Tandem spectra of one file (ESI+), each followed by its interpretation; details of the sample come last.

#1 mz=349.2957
strong (>30%): 195.1240 [C8H19O5+]
medium (5-30%): 196.1285 177.1127 151.0961 [C6H15O4+] 133.0862 89.0593
What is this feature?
Ion C19H41O5+, likely [M+H]+ of C19H40O5; structure open. (p = 0.98). It comes off at 6.5 min.
Possible structures for C19H40O5 [M+H]+ (probability): 7% 2-[2-[2-(2-undecoxyethoxy)ethoxy]ethoxy]ethanol, CCCCCCCCCCCOCCOCCOCCOCCO; 6% 2-[2-[2-(2-undecan-2-yloxyethoxy)ethoxy]ethoxy]ethanol, CCCCCCCCCC(C)OCCOCCOCCOCCO; 87% not listed

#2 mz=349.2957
strong (>30%): 195.1235 [C8H19O5+]
medium (5-30%): 196.1255 177.1121 133.0860 89.0593
weak (<5%): 151.0941
What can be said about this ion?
Ion C19H41O5+, likely [M+H]+ of C19H40O5; structure open. (p = 0.96). It comes off at 6.5 min.
Possible structures for C19H40O5 [M+H]+ (probability): 7% 2-[2-[2-(2-undecoxyethoxy)ethoxy]ethoxy]ethanol, CCCCCCCCCCCOCCOCCOCCOCCO; 6% 2-[2-[2-(2-undecan-2-yloxyethoxy)ethoxy]ethoxy]ethanol, CCCCCCCCCC(C)OCCOCCOCCOCCO; 87% not listed

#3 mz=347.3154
strong (>30%): 347.3134 [C20H43O4+ (precursor)] 151.0967 [C6H15O4+] 89.0594
medium (5-30%): 320.3051 316.2148 314.1924 301.2878 285.2755 232.2094 197.2260 [C14H29+] 166.1322 153.0427 152.0992 137.1360 133.0852 114.1366 85.1024
weak (<5%): 329.2609 293.2289 291.7791 252.2206 245.2320 197.1472 192.1051 175.1482 [C13H19+] 156.1821 147.1184 127.1485 [C9H19+] 125.1347 120.0914 113.1322 [C8H17+] 111.1238 97.1000 97.0637 90.0600 87.0470
Annotation?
Ion C20H43O4+, likely [M+H]+ of C20H42O4; structure open. (p = 0.95). It comes off at 7.7 min.
Possible structures for C20H42O4 [M+H]+ (probability): 40% 2-[2-(2-tetradecoxyethoxy)ethoxy]ethanol, CCCCCCCCCCCCCCOCCOCCOCCO; 4% 1-[2-[2-(2-hexoxyethoxy)ethoxy]ethoxy]octane, CCCCCCCCOCCOCCOCCOCCCCCC; 56% not listed

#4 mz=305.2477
strong (>30%): 305.2483 [C20H33O2+ (precursor)] 259.2436 [C19H31+ loss of CH2O2]
medium (5-30%): 303.2274 288.2350 287.2340 260.2462 257.2257 [C19H29+ loss of CH4O2] 252.1798 238.0779 216.1823 212.2376 210.1537 203.1770 199.1707 195.1427 189.1627 [C14H21+] 181.1259 175.1505 161.1277 152.1514 151.1471 [C11H19+] 149.1322 [C11H17+] 148.1199 138.1357 135.1162 [C10H15+] 125.1311 113.0603 [C6H9O2+] 109.1008 [C8H13+] 95.0843 93.0745 91.0541 [C7H7+]
weak (<5%): 288.1638 231.1807 163.1478 [C12H19+] 121.0630 103.0362
Which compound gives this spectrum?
Ion formula C20H33O2+; adduct and structure open. (p = 1.00). It comes off at 7.3 min.

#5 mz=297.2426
strong (>30%): 279.2321 [C18H31O2+ loss of H2O] 169.1221 [C10H17O2+] 109.1012 [C8H13+] 95.0847 [C7H11+]
medium (5-30%): 297.2424 [C18H33O3+ (precursor)] 281.2457 280.2324 277.2166 267.2283 243.2112 [C18H27+ loss of 3 H2O] 237.2212 [C16H29O+ loss of C2H4O2] 233.2281 209.1505 195.1394 170.1305 167.1042 155.1401 153.1215 153.0910 [C9H13O2+] 149.0238 136.1159 127.1110 [C8H15O+] 125.0973 123.1159 [C9H15+] 117.0729 107.0856 [C8H11+] 105.0693 [C8H9+] 93.0717
weak (<5%): 263.2311 213.1907 168.1551 151.1112 [C10H15O+] 137.1295 133.0990 126.1004 96.0907
Best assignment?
Ion formula C18H33O3+; adduct and structure open. (p = 0.99). It comes off at 6.6 min.

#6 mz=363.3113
strong (>30%): 363.3112 [C20H43O5+ (precursor)] 195.1234 [C8H19O5+] 133.0859 89.0602
medium (5-30%): 257.2452 196.1263 177.1117 151.0970 [C6H15O4+] 113.1321 [C8H17+] 107.0704 [C4H11O3+] 99.1167 [C7H15+] 85.1008 [C6H13+]
weak (<5%): 269.3040 258.2509 213.2199 [C14H29O+] 178.1141 169.1960 [C12H25+] 164.1499 152.0974 134.0895 125.1325 [C9H17+] 111.1168 [C8H15+] 100.1205 97.1015 [C7H13+] 90.0622 87.0452
Best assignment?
Ion formula C20H43O5+; adduct and structure open. (p = 1.00). It comes off at 7.0 min.

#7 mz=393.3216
strong (>30%): 239.1498 [C10H23O6+]
medium (5-30%): 240.1529 177.1116 133.0857 89.0593
Best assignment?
Ion C21H45O6+, likely [M+H]+ of C21H44O6; structure open. Class: Organooxygen compounds. (p = 0.98). It comes off at 6.5 min.
Possible structures for C21H44O6 [M+H]+ (probability): 18% 2-[2-[2-[2-(2-undecoxyethoxy)ethoxy]ethoxy]ethoxy]ethanol, CCCCCCCCCCCOCCOCCOCCOCCOCCO; 12% CCCCCCCCCC(C)OCCOCCOCCOCCOCCO; 70% not listed

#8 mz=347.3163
strong (>30%): 347.3152 [C20H43O4+ (precursor)] 151.0970 [C6H15O4+] 89.0594
medium (5-30%): 197.2252 [C14H29+] 152.1007 133.0857 107.0700 [C4H11O3+] 99.1161 [C7H15+] 85.0993
weak (<5%): 241.2520 [C16H33O+] 127.1482 [C9H19+] 91.0761 [C4H11O2+]
What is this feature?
Ion formula C20H43O4+; adduct and structure open. (p = 1.00). It comes off at 7.7 min.

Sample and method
Listed for the study as a whole: Homo sapiens, environmental samples
Instrument: maXis
Preparation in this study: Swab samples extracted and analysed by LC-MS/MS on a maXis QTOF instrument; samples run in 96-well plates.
Material: house floor surface
Data set: Amazon skin and environmental samples
MassIVE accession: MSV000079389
